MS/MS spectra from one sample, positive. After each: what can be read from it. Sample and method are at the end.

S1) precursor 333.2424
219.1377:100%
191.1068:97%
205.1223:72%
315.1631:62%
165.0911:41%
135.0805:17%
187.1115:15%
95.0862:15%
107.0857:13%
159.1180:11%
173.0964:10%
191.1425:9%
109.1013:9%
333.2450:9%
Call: Composition C21H33O3+; not identified further. Confidence 0.98. Elutes at 11.5 min.
Ranked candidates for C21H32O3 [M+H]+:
  COc1c(C)cc2c(c1O)C(C)CCC2C(CO)CCC=C(C)C 0.06
  COc1c(O)c(C)cc2c1C(C)CCC2C(CO)CCC=C(C)C 0.05
  none of these 0.89
Peaks:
  333.2450 precursor
  219.1377 C14H19O2+
  205.1223 C13H17O2+
  191.1068 C12H15O2+
  187.1115 C13H15O+
  173.0964 C12H13O+
  165.0911 C10H13O2+
  159.1180 C12H15+
  135.0805 C9H11O+
  109.1013 C8H13+
  107.0857 C8H11+
  95.0862 C7H11+

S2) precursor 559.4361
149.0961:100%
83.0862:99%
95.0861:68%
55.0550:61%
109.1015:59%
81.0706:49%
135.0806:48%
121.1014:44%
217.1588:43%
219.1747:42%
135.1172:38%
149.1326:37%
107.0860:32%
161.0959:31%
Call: C35H59O5+; most likely C35H58O5 as [M+H]+. No structure assigned. Confidence 0.78. Elutes at 11.6 min.
Peaks:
  219.1747 C15H23O+
  217.1588 C15H21O+
  161.0959 C11H13O+
  149.1326 C11H17+
  149.0961 C10H13O+
  135.1172 C10H15+
  135.0806 C9H11O+
  121.1014 C9H13+
  109.1015 C8H13+
  107.0860 C8H11+
  95.0861 C7H11+
  83.0862 C6H11+
  81.0706 C6H9+
  55.0550 C4H7+

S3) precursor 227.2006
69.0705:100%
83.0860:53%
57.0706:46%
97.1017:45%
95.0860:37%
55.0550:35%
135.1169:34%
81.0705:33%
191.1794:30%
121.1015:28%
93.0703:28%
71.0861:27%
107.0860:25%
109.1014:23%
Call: Composition C14H27O2+; not identified further. Confidence 1.00. Elutes at 11.6 min.
Peaks:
  191.1794 C14H23+ (loss of 2 H2O)
  121.1015 C9H13+
  109.1014 C8H13+
  107.0860 C8H11+
  97.1017 C7H13+
  95.0860 C7H11+
  93.0703 C7H9+
  83.0860 C6H11+
  81.0705 C6H9+
  71.0861 C5H11+
  69.0705 C5H9+
  57.0706 C4H9+
  55.0550 C4H7+

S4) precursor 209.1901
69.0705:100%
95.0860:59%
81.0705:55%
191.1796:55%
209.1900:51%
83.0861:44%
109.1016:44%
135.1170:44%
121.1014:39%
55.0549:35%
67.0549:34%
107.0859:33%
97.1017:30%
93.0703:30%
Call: Composition C14H25O+; not identified further. Confidence 1.00. Elutes at 11.6 min.
Peaks:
  209.1900 precursor
  191.1796 C14H23+ (loss of H2O)
  135.1170 C10H15+ (loss of C4H10O)
  121.1014 C9H13+ (loss of C5H12O)
  109.1016 C8H13+
  107.0859 C8H11+
  97.1017 C7H13+
  95.0860 C7H11+
  93.0703 C7H9+
  83.0861 C6H11+
  81.0705 C6H9+
  69.0705 C5H9+
  67.0549 C5H7+
  55.0549 C4H7+

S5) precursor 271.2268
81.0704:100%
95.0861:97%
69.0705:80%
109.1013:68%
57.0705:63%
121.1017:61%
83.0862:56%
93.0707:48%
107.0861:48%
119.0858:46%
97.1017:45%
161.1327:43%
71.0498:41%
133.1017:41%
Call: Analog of FA 18:2;O; mass difference -26.0157, -C2H2. Formula C16H30O3, [M+H]+. Treat the relationship as a lead only. Elutes at 11.7 min.
Peaks:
  133.1017 C10H13+
  121.1017 C9H13+
  119.0858 C9H11+
  109.1013 C8H13+
  107.0861 C8H11+
  97.1017 C7H13+
  95.0861 C7H11+
  93.0707 C7H9+
  83.0862 C6H11+
  81.0704 C6H9+
  71.0498 C4H7O+
  69.0705 C5H9+
  57.0705 C4H9+

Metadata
Sample origin: Synechococcus sp. PCC 7502
MS platform: Q Exactive HF
Sample metadata: setting: shaking flask culture; material: culture supernatant; extract: solid phase extraction
Project: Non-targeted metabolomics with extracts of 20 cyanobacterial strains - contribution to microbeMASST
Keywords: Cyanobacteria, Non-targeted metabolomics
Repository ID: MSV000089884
